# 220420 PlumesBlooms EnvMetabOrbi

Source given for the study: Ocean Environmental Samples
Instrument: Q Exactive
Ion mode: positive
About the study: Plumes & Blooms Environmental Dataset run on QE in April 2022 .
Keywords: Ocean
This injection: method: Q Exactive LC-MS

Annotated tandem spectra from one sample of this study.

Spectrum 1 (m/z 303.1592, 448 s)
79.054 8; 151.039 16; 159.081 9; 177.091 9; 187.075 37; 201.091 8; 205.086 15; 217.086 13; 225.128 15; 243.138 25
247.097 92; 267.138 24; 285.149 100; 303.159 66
Composition C18H23O4+; not identified further.
Peak formulas, by exact mass: 303.159 precursor; 285.149 C18H21O3+ (loss of H2O); 267.138 C18H19O2+ (loss of 2 H2O); 247.097 C14H15O4+ (loss of C4H8); 243.138 C16H19O2+ (loss of C2H4O2); 225.128 C16H17O+ (loss of C2H6O3); 217.086 C13H13O3+ (loss of C5H10O); 205.086 C12H13O3+ (loss of C6H10O); 201.091 C13H13O2+ (loss of C5H10O2); 187.075 C12H11O2+ (loss of C6H12O2); 177.091 C11H13O2+ (loss of C7H10O2); 159.081 C11H11O+ (loss of C7H12O3); 151.039 C8H7O3+ (loss of C10H16O); 79.054 C6H7+

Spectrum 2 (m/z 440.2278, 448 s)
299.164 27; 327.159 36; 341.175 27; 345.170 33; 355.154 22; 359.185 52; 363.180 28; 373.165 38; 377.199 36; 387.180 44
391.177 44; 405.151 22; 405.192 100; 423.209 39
C22H34NO8+; most likely C22H30O8 as [M+NH4]+. No structure assigned.
Peak formulas, by exact mass: 405.192 C22H29O7+ (loss of H2O + NH3); 387.180 C22H27O6+ (loss of 2 H2O + NH3); 373.165 C21H25O6+ (loss of CH9NO2); 363.180 C20H27O6+ (loss of C2H7NO2); 359.185 C21H27O5+ (loss of CH7NO3); 355.154 C21H23O5+ (loss of CH11NO3); 345.170 C20H25O5+ (loss of C2H9NO3); 341.175 C21H25O4+ (loss of CH9NO4); 327.159 C20H23O4+ (loss of C2H11NO4); 299.164 C19H23O3+ (loss of C3H11NO5)

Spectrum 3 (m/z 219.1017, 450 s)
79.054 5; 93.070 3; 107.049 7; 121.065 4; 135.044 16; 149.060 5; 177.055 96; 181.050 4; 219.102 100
Composition C13H15O3+; not identified further.
Peak formulas, by exact mass: 219.102 precursor; 177.055 C10H9O3+ (loss of C3H6); 149.060 C9H9O2+ (loss of C4H6O); 135.044 C8H7O2+ (loss of C5H8O); 121.065 C8H9O+ (loss of C5H6O2); 107.049 C7H7O+ (loss of C6H8O2); 79.054 C6H7+ (loss of C7H8O3)

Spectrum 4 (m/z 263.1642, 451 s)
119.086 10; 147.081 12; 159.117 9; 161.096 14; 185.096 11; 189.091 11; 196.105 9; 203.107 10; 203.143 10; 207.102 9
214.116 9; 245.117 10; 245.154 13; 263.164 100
Composition C16H23O3+; not identified further.
Peak formulas, by exact mass: 263.164 precursor; 245.154 C16H21O2+ (loss of H2O); 207.102 C12H15O3+ (loss of C4H8); 203.143 C14H19O+ (loss of C2H4O2); 203.107 C13H15O2+ (loss of C3H8O); 189.091 C12H13O2+ (loss of C4H10O); 185.096 C13H13O+ (loss of C3H10O2); 161.096 C11H13O+ (loss of C5H10O2); 159.117 C12H15+ (loss of C4H8O3); 147.081 C10H11O+ (loss of C6H12O2); 119.086 C9H11+ (loss of C7H12O3)

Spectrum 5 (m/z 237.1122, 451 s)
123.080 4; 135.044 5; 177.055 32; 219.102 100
C13H17O4+; most likely C13H16O4 as [M+H]+. No structure assigned.
Peak formulas, by exact mass: 219.102 C13H15O3+ (loss of H2O); 177.055 C10H9O3+ (loss of C3H8O); 135.044 C8H7O2+ (loss of C5H10O2); 123.080 C8H11O+ (loss of C5H6O3)

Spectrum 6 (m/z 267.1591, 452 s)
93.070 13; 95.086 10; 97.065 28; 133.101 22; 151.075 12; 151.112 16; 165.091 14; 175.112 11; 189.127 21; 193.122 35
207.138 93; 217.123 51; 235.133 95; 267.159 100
Composition C15H23O4+; not identified further.
Peak formulas, by exact mass: 267.159 precursor; 235.133 C14H19O3+ (loss of CH4O); 217.123 C14H17O2+ (loss of CH6O2); 207.138 C13H19O2+ (loss of C2H4O2); 193.122 C12H17O2+ (loss of C3H6O2); 189.127 C13H17O+ (loss of C2H6O3); 175.112 C12H15O+ (loss of C3H8O3); 165.091 C10H13O2+ (loss of C5H10O2); 151.112 C10H15O+ (loss of C5H8O3); 151.075 C9H11O2+ (loss of C6H12O2); 133.101 C10H13+ (loss of C5H10O4); 97.065 C6H9O+ (loss of C9H14O3); 95.086 C7H11+ (loss of C8H12O4); 93.070 C7H9+ (loss of C8H14O4)

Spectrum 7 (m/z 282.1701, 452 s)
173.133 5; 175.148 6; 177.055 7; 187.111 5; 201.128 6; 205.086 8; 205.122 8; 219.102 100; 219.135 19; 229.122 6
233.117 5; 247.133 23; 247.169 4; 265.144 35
C15H24NO4+; most likely C15H20O4 as [M+NH4]+. No structure assigned.
Peak formulas, by exact mass: 265.144 C15H21O4+ (loss of NH3); 247.133 C15H19O3+ (loss of H2O + NH3); 233.117 C14H17O3+ (loss of CH7NO); 229.122 C15H17O2+ (loss of 2 H2O + NH3); 219.102 C13H15O3+ (loss of C2H9NO); 205.122 C13H17O2+ (loss of C2H7NO2); 205.086 C12H13O3+ (loss of C3H11NO); 201.128 C14H17O+ (loss of CH7NO3); 187.111 C13H15O+ (loss of C2H9NO3); 175.148 C13H19+ (loss of C2H5NO4); 173.133 C13H17+ (loss of C2H7NO4)

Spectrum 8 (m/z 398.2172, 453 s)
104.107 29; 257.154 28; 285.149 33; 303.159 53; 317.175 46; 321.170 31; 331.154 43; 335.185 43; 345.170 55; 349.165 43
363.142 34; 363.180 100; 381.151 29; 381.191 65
Composition C20H32NO7+; not identified further.
Peak formulas, by exact mass: 381.191 C20H29O7+ (loss of NH3); 363.180 C20H27O6+ (loss of H2O + NH3); 349.165 C19H25O6+ (loss of CH7NO); 345.170 C20H25O5+ (loss of 2 H2O + NH3); 335.185 C19H27O5+ (loss of CH5NO2); 331.154 C19H23O5+ (loss of CH9NO2); 321.170 C18H25O5+ (loss of C2H7NO2); 317.175 C19H25O4+ (loss of CH7NO3); 303.159 C18H23O4+ (loss of C2H9NO3); 285.149 C18H21O3+ (loss of C2H11NO4); 257.154 C17H21O2+ (loss of C3H11NO5)
